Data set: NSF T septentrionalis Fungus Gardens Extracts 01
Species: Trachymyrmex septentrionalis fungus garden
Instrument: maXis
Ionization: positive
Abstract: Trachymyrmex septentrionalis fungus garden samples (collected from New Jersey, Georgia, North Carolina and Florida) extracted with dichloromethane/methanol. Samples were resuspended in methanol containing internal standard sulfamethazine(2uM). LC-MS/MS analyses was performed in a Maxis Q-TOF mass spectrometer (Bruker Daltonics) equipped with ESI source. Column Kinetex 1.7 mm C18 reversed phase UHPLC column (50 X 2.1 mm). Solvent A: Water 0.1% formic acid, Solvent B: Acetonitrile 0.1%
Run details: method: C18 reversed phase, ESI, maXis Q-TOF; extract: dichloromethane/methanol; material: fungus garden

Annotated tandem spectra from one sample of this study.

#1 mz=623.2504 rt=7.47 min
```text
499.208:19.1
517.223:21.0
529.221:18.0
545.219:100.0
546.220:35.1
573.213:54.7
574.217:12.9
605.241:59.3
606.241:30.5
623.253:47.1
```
Likely formula C35H34N4O7 ([M+H]+, ion C35H35N4O7+). Likely class: Tetrapyrroles and derivatives.
Fragment ions: 623.253 = C35H35N4O7+ (precursor) | 605.241 = C35H33N4O6+ | 573.213 = C34H29N4O5+ | 545.219 = C33H29N4O4+ | 499.208 = C29H29N3O5+•

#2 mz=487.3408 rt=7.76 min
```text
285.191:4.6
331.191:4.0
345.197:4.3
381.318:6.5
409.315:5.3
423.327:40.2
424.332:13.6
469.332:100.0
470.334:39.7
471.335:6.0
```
Likely formula C30H46O5 ([M+H]+, ion C30H47O5+).
Fragment ions: 469.332 = C30H45O4+ | 423.327 = C29H43O2+ | 331.191 = C20H27O4+

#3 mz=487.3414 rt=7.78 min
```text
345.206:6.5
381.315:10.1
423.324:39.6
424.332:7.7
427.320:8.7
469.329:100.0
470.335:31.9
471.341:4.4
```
Likely formula C30H46O5 ([M+H]+, ion C30H47O5+).
Fragment ions: 469.329 = C30H45O4+ | 427.320 = C28H43O3+ | 423.324 = C29H43O2+ | 381.315 = C27H41O+ | 345.206 = C21H29O4+

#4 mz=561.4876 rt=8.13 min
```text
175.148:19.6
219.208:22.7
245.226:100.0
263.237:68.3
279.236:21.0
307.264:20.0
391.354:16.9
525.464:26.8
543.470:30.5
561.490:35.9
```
Composition C36H65O4+; not identified further. Likely class: Fatty Acyls.
Fragment ions: 561.490 = C36H65O4+ (precursor) | 525.464 = C36H61O2+ | 307.264 = C20H35O2+ | 263.237 = C18H31O+ | 245.226 = C18H29+ | 175.148 = C13H19+

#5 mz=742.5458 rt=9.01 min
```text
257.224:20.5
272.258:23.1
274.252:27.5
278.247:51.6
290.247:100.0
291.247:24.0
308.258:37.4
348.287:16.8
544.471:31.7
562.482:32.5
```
Lipid HexCer 35:3;O4 (C41H75NO10, [M+H]+); chains and positions are not fixed.
Fragment ions: 562.482 = C35H64NO4+ | 544.471 = C35H62NO3+ | 308.258 = C19H34NO2+ | 290.247 = C19H32NO+ | 278.247 = C18H32NO+ | 274.252 = C19H32N+ | 272.258 = C16H34NO2+

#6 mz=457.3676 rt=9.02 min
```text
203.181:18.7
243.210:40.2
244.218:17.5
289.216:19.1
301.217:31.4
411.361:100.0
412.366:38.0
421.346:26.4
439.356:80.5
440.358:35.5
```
Composition C30H49O3+; not identified further.
Fragment ions: 439.356 = C30H47O2+ | 421.346 = C30H45O+ | 411.361 = C29H47O+ | 301.217 = C20H29O2+ | 289.216 = C19H29O2+ | 244.218 = C18H28+• | 243.210 = C18H27+
Chance of each structure for C30H48O3 [M+H]+: Betulinic Acid, C=C(C)C1CCC2(C(=O)O)CCC3(C)C(CCC4C5(C)CCC(O)C(C)(C)C5CCC43C)C12: 0.06 | Katonic acid, CC1(C(=O)O)CCC2(C)CCC3(C)C(=CCC4C5(C)CCC(O)C(C)(C)C5CCC43C)C2C1: 0.04 | Oleanolic acid, CC1(C)CCC2(C(=O)O)CCC3(C)C(=CCC4C5(C)CCC(O)C(C)(C)C5CCC43C)C2C1: 0.03 | something else: 0.87

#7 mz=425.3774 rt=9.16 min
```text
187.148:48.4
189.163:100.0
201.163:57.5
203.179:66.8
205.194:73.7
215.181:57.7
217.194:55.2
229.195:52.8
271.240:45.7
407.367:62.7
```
Composition C30H49O+; not identified further.
Fragment ions: 407.367 = C30H47+ | 229.195 = C17H25+ | 203.179 = C15H23+ | 201.163 = C15H21+ | 189.163 = C14H21+ | 187.148 = C14H19+

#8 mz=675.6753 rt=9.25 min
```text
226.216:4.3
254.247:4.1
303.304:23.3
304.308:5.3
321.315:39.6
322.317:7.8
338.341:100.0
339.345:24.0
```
Composition C44H87N2O2+; not identified further. Likely class: Fatty Acyls.
Fragment ions: 338.341 = C22H44NO+ | 321.315 = C22H41O+ | 303.304 = C22H39+ | 254.247 = C16H32NO+ | 226.216 = C14H28NO+

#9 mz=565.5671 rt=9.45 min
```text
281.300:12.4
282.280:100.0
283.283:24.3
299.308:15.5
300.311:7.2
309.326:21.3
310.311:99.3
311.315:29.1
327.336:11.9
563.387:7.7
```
Likely formula C36H72N2O2 ([M+H]+, ion C36H73N2O2+).
Fragment ions: 327.336 = C20H43N2O+ | 310.311 = C20H40NO+ | 309.326 = C20H41N2+ | 282.280 = C18H36NO+
Chance of each structure for C36H72N2O2 [M+H]+: N-[2-(hexadecanoylamino)ethyl]octadecanamide, CCCCCCCCCCCCCCCCCC(=O)NCCNC(=O)CCCCCCCCCCCCCCC: 0.59 | something else: 0.41

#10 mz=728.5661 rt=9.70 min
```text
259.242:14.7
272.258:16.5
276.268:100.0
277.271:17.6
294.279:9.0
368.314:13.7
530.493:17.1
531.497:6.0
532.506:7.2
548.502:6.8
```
Lipid HexCer 35:2;O3 (C41H77NO9, [M+H]+); chains and positions are not fixed.
Fragment ions: 548.502 = C35H66NO3+ | 530.493 = C35H64NO2+ | 368.314 = C22H42NO3+ | 294.279 = C19H36NO+ | 276.268 = C19H34N+ | 272.258 = C16H34NO2+ | 259.242 = C19H31+

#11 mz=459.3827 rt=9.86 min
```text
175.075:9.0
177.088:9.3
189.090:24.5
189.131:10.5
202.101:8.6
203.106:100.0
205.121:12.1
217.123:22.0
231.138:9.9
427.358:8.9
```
Composition C30H51O3+; not identified further.
Fragment ions: 427.358 = C29H47O2+ | 231.138 = C15H19O2+ | 217.123 = C14H17O2+ | 205.121 = C13H17O2+ | 203.106 = C13H15O2+ | 189.090 = C12H13O2+ | 175.075 = C11H11O2+
